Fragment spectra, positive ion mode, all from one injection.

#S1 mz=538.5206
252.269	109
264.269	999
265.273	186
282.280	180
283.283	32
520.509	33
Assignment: Level 3: Cer 18:1;O2/16:0 | C34H67NO3 | [M+H]+. Double-bond positions are not determined. RT = 11.3 min.
Assigned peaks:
  m/z 282.280 C18H36NO+
  m/z 264.269 C18H34N+
  m/z 252.269 C17H34N+

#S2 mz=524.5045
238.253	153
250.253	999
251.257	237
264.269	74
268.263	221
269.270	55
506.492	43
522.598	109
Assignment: C33H66NO3+; most likely C33H65NO3 as [M+H]+. No structure assigned. Class: Sphingolipids. Confidence 1.00. RT = 11.1 min.
Assigned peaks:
  m/z 268.263 C17H34NO+
  m/z 264.269 C18H34N+
  m/z 250.253 C17H32N+
  m/z 238.253 C16H32N+

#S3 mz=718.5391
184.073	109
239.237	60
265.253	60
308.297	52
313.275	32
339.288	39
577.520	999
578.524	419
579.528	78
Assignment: The ion is C39H77NO8P+. Class: Glycerophospholipids. Confidence 1.00. RT = 10.9 min.
Assigned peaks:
  m/z 577.520 C37H69O4+
  m/z 308.297 C20H38NO+
  m/z 265.253 C18H33O+
  m/z 239.237 C16H31O+

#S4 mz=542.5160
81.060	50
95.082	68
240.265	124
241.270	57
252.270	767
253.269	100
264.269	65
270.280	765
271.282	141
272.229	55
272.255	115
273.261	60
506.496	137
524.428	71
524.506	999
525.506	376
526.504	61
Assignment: C33H68NO4+; most likely C33H67NO4 as [M+H]+. No structure assigned. Class: Sphingolipids. Confidence 0.98. RT = 11.0 min.
Assigned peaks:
  m/z 524.506 C33H66NO3+ (H2O lost)
  m/z 506.496 C33H64NO2+ (2 H2O lost)
  m/z 270.280 C17H36NO+
  m/z 264.269 C18H34N+
  m/z 252.270 C17H34N+

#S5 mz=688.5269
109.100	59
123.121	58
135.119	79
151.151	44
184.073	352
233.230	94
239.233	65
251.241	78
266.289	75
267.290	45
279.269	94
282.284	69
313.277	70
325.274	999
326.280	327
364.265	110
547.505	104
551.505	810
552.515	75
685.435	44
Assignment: The ion is C38H75NO7P+. Class: Glycerophospholipids. Confidence 0.93. RT = 10.8 min.
Assigned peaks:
  m/z 551.505 C35H67O4+
  m/z 364.265 C25H34NO+
  m/z 325.274 C20H37O3+
  m/z 279.269 C19H35O+

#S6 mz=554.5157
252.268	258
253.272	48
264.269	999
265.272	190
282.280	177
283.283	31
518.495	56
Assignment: C34H68NO4+; most likely C34H67NO4 as [M+H]+. No structure assigned. Class: Sphingolipids. Confidence 1.00. RT = 10.9 min.
Assigned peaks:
  m/z 518.495 C34H64NO2+ (2 H2O lost)
  m/z 282.280 C18H36NO+
  m/z 264.269 C18H34N+
  m/z 252.268 C17H34N+

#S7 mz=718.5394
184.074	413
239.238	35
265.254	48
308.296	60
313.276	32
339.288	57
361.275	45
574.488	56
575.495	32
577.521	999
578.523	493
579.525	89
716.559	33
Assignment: The ion is C39H77NO8P+. Class: Glycerophospholipids. Confidence 1.00. RT = 10.7 min.
Assigned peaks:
  m/z 577.521 C37H69O4+
  m/z 361.275 C23H37O3+
  m/z 308.296 C20H38NO+
  m/z 265.254 C18H33O+

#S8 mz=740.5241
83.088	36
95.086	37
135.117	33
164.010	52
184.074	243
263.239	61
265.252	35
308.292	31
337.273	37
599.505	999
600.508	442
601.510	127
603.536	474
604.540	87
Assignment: The ion is C41H75NO8P+. Class: Glycerophospholipids. Confidence 1.00. RT = 11.1 min.
Assigned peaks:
  m/z 603.536 C39H71O4+
  m/z 599.505 C39H67O4+

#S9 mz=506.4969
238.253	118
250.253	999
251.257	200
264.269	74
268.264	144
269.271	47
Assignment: C33H64NO2+; most likely C33H65NO3 as [M+H-H2O]+. No structure assigned. Class: Sphingolipids. Confidence 1.00. RT = 11.1 min.
Assigned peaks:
  m/z 268.264 C17H34NO+
  m/z 264.269 C18H34N+
  m/z 250.253 C17H32N+
  m/z 238.253 C16H32N+

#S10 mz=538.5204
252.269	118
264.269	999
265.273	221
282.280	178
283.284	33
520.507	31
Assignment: [M+H]+ of Cer 18:1;O2/16:0, C34H67NO3 (rule-based lipid annotation). RT = 11.3 min.
Assigned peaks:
  m/z 282.280 C18H36NO+
  m/z 264.269 C18H34N+
  m/z 252.269 C17H34N+

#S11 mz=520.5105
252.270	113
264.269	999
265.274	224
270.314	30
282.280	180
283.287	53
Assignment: The ion is C34H66NO2+. Class: Sphingolipids. Confidence 1.00. RT = 11.3 min.
Assigned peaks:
  m/z 282.280 C18H36NO+
  m/z 264.269 C18H34N+
  m/z 252.270 C17H34N+

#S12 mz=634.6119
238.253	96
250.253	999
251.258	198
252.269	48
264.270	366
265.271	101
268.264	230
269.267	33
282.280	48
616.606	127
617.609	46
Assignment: Cer 41:2;O2, C41H79NO3, [M+H]+; ceramide by its class-specific fragments. RT = 10.8 min.
Assigned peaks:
  m/z 616.606 C41H78NO2+ (H2O lost)
  m/z 282.280 C18H36NO+
  m/z 268.264 C17H34NO+
  m/z 264.270 C18H34N+
  m/z 252.269 C17H34N+
  m/z 250.253 C17H32N+
  m/z 238.253 C16H32N+

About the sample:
Source given for the study: food metagenome
Instrument: maXis
Sample: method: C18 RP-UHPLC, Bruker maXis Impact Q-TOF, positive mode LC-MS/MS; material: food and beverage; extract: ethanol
Dataset: Global Foodomics dataset 3500
Tags: food
